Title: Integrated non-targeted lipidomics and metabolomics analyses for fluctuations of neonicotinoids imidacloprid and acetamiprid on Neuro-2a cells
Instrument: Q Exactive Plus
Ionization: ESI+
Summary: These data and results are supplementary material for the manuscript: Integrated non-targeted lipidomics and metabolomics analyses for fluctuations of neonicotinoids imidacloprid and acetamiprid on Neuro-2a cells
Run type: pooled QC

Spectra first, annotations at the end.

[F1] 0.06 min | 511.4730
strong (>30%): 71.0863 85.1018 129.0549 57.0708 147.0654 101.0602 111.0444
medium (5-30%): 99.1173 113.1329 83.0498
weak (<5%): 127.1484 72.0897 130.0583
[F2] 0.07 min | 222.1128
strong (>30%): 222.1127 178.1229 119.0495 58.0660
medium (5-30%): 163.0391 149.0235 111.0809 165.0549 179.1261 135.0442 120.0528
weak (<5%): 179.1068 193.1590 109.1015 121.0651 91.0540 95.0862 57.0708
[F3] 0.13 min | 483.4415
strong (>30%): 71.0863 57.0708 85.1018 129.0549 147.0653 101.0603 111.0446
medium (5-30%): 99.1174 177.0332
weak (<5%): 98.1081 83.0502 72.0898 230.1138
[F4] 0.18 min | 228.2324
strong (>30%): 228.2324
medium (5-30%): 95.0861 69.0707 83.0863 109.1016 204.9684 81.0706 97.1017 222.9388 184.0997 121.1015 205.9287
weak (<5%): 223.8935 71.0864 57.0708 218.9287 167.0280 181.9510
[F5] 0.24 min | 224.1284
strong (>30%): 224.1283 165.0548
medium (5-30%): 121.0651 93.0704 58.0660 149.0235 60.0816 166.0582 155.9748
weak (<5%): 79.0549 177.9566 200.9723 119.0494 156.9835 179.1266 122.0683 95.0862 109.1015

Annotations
F1 (511.4730): The ion is C32H63O4+. Likely class: Fatty Acyls.
Assigned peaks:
  57.0708 = C4H9+
  71.0863 = C5H11+
  83.0498 = C5H7O+
  85.1018 = C6H13+
  99.1173 = C7H15+
  101.0602 = C5H9O2+
  111.0444 = C6H7O2+
  113.1329 = C8H17+
  129.0549 = C6H9O3+
  147.0654 = C6H11O4+
F2 (222.1128): The ion is C12H16NO3+. Estimated probability 1.00.
Assigned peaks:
  57.0708 = C4H9+ loss of C8H7NO3
  58.0660 = C3H8N+ loss of C9H8O3
  91.0540 = C7H7+ loss of C5H9NO3
  95.0862 = C7H11+ loss of C5H5NO3
  109.1015 = C8H13+ loss of C4H3NO3
  111.0809 = C7H11O+ loss of C5H5NO2
  119.0495 = C8H7O+ loss of C4H9NO2
  121.0651 = C8H9O+ loss of C4H7NO2
  135.0442 = C8H7O2+ loss of C4H9NO
  149.0235 = C8H5O3+ loss of C4H11N
  163.0391 = C9H7O3+ loss of C3H9N
  165.0549 = C9H9O3+ loss of C3H7N
  178.1229 = C11H16NO+ loss of CO2
  179.1068 = C11H15O2+ loss of HNCO
  222.1127 = C12H16NO3+ (precursor)
F3 (483.4415): The ion is C30H59O4+. Likely class: Fatty Acyls.
Assigned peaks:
  57.0708 = C4H9+
  71.0863 = C5H11+
  85.1018 = C6H13+
  99.1174 = C7H15+
  101.0603 = C5H9O2+
  111.0446 = C6H7O2+
  129.0549 = C6H9O3+
  147.0653 = C6H11O4+
F4 (228.2324): The ion is C14H30NO+. Estimated probability 0.99.
Assigned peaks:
  57.0708 = C4H9+ loss of C10H21NO
  69.0707 = C5H9+ loss of C9H21NO
  71.0864 = C5H11+ loss of C9H19NO
  81.0706 = C6H9+ loss of C8H21NO
  83.0863 = C6H11+ loss of C8H19NO
  95.0861 = C7H11+ loss of C7H19NO
  97.1017 = C7H13+ loss of C7H17NO
  109.1016 = C8H13+ loss of C6H17NO
  121.1015 = C9H13+ loss of C5H17NO
  228.2324 = C14H30NO+ (precursor)
F5 (224.1284): The ion is C12H18NO3+. Estimated probability 1.00.
Assigned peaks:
  58.0660 = C3H8N+ loss of C9H10O3
  60.0816 = C3H10N+ loss of C9H8O3
  79.0549 = C6H7+ loss of C6H11NO3
  93.0704 = C7H9+ loss of C5H9NO3
  119.0494 = C8H7O+ loss of C4H11NO2
  121.0651 = C8H9O+ loss of C4H9NO2
  165.0548 = C9H9O3+ loss of C3H9N
  224.1283 = C12H18NO3+ (precursor)
